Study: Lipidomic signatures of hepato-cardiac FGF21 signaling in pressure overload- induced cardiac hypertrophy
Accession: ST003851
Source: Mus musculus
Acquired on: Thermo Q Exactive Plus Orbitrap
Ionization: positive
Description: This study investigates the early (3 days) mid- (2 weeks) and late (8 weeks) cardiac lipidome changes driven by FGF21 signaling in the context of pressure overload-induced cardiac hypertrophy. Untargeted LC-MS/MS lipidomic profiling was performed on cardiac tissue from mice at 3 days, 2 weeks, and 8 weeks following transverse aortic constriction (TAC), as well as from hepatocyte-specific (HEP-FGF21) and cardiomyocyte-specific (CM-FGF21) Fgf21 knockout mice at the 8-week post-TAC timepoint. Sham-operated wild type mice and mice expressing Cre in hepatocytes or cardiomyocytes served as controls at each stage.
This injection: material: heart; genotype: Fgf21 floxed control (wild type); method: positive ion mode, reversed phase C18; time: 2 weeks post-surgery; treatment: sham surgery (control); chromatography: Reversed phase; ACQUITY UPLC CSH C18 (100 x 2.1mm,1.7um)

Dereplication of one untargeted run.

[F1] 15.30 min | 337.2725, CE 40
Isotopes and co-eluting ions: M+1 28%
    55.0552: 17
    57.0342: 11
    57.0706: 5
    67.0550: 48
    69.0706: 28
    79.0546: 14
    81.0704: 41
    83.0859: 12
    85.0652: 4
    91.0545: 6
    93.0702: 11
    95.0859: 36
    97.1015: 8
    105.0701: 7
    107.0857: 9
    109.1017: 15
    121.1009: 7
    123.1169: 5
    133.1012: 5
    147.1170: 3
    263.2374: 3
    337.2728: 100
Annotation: Ion formula C21H37O3+; adduct and structure open.
Peak formulas, by exact mass: m/z 337.2728 C21H37O3+ precursor; m/z 263.2374 C18H31O+ (loss of C3H6O2); m/z 147.1170 C11H15+; m/z 133.1012 C10H13+; m/z 123.1169 C9H15+; m/z 121.1009 C9H13+; m/z 109.1017 C8H13+; m/z 107.0857 C8H11+; m/z 105.0701 C8H9+; m/z 97.1015 C7H13+; m/z 95.0859 C7H11+; m/z 93.0702 C7H9+; m/z 91.0545 C7H7+; m/z 85.0652 C5H9O+; m/z 83.0859 C6H11+; m/z 81.0704 C6H9+; m/z 79.0546 C6H7+; m/z 69.0706 C5H9+; m/z 67.0550 C5H7+; m/z 57.0706 C4H9+; m/z 57.0342 C3H5O+; m/z 55.0552 C4H7+

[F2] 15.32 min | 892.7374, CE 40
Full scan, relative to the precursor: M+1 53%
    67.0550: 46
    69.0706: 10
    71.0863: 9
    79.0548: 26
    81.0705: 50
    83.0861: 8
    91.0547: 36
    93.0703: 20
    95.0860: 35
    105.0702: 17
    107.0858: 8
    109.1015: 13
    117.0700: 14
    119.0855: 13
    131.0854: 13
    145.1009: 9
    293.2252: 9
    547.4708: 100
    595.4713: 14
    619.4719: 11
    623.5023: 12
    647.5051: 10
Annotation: triacylglycerol; TG 54:8; C57H94O6; [M+NH4]+.
Peak formulas, by exact mass: m/z 647.5051 C43H67O4+; m/z 623.5023 C41H67O4+; m/z 619.4719 C41H63O4+; m/z 595.4713 C39H63O4+; m/z 547.4708 C35H63O4+; m/z 145.1009 C11H13+; m/z 131.0854 C10H11+; m/z 119.0855 C9H11+; m/z 117.0700 C9H9+; m/z 109.1015 C8H13+; m/z 107.0858 C8H11+; m/z 105.0702 C8H9+; m/z 95.0860 C7H11+; m/z 93.0703 C7H9+; m/z 91.0547 C7H7+; m/z 83.0861 C6H11+; m/z 81.0705 C6H9+; m/z 79.0548 C6H7+; m/z 71.0863 C5H11+; m/z 69.0706 C5H9+; m/z 67.0550 C5H7+

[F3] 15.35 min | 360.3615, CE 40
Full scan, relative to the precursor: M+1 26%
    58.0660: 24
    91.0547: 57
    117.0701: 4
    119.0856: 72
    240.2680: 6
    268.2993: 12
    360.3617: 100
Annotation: Ion formula C25H46N+; adduct and structure open. Likely class: Benzene and substituted derivatives.
Peak formulas, by exact mass: m/z 360.3617 C25H46N+ precursor; m/z 268.2993 C18H38N+ (loss of C7H8); m/z 240.2680 C16H34N+; m/z 119.0856 C9H11+; m/z 117.0701 C9H9+; m/z 91.0547 C7H7+; m/z 58.0660 C3H8N+

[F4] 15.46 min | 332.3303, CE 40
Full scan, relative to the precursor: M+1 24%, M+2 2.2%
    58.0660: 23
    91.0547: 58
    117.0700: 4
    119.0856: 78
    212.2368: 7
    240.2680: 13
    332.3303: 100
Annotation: Ion formula probably C23H42N+.
Peak formulas, by exact mass: m/z 332.3303 C23H42N+ precursor; m/z 240.2680 C16H34N+ (loss of C7H8); m/z 212.2368 C14H30N+; m/z 119.0856 C9H11+; m/z 117.0700 C9H9+; m/z 91.0547 C7H7+; m/z 58.0660 C3H8N+

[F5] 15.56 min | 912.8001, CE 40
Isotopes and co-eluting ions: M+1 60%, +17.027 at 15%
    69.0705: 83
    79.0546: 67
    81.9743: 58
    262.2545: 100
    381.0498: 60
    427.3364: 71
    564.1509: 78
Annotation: Ion formula C58H106NO6+; adduct and structure open.
Peak formulas, by exact mass: m/z 427.3364 C32H43+; m/z 262.2545 C18H32N+; m/z 79.0546 C6H7+; m/z 69.0705 C5H9+

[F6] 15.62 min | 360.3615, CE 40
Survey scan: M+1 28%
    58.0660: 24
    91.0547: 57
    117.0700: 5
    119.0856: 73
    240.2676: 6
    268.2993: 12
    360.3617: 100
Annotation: Ion formula C25H46N+; adduct and structure open.
Peak formulas, by exact mass: m/z 360.3617 C25H46N+ precursor; m/z 268.2993 C18H38N+ (loss of C7H8); m/z 119.0856 C9H11+; m/z 117.0700 C9H9+; m/z 91.0547 C7H7+; m/z 58.0660 C3H8N+

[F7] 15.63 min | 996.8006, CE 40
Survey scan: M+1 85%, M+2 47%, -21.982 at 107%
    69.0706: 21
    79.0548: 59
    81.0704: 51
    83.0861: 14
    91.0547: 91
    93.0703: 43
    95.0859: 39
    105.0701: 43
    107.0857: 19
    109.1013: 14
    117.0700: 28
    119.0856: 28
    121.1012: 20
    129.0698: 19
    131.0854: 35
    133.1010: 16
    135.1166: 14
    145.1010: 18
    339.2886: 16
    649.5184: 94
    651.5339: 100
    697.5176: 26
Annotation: Ion formula probably C65H106NO6+.
Peak formulas, by exact mass: m/z 697.5176 C47H69O4+; m/z 651.5339 C43H71O4+; m/z 649.5184 C43H69O4+; m/z 339.2886 C21H39O3+; m/z 145.1010 C11H13+; m/z 135.1166 C10H15+; m/z 133.1010 C10H13+; m/z 131.0854 C10H11+; m/z 129.0698 C10H9+; m/z 121.1012 C9H13+; m/z 119.0856 C9H11+; m/z 117.0700 C9H9+; m/z 109.1013 C8H13+; m/z 107.0857 C8H11+; m/z 105.0701 C8H9+; m/z 95.0859 C7H11+; m/z 93.0703 C7H9+; m/z 91.0547 C7H7+; m/z 83.0861 C6H11+; m/z 81.0704 C6H9+; m/z 79.0548 C6H7+; m/z 69.0706 C5H9+

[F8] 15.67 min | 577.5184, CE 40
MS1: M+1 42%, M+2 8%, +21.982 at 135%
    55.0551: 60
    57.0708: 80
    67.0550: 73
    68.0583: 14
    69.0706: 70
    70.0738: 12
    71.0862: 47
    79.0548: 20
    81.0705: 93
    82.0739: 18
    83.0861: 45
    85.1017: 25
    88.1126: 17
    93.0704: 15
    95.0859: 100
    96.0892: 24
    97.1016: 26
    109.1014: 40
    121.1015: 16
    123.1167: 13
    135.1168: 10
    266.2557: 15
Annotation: Ion formula C37H69O4+; adduct and structure open. Likely class: Glycerolipids.
Peak formulas, by exact mass: m/z 135.1168 C10H15+; m/z 123.1167 C9H15+; m/z 121.1015 C9H13+; m/z 109.1014 C8H13+; m/z 97.1016 C7H13+; m/z 95.0859 C7H11+; m/z 93.0704 C7H9+; m/z 85.1017 C6H13+; m/z 83.0861 C6H11+; m/z 81.0705 C6H9+; m/z 79.0548 C6H7+; m/z 71.0862 C5H11+; m/z 69.0706 C5H9+; m/z 67.0550 C5H7+; m/z 57.0708 C4H9+; m/z 55.0551 C4H7+
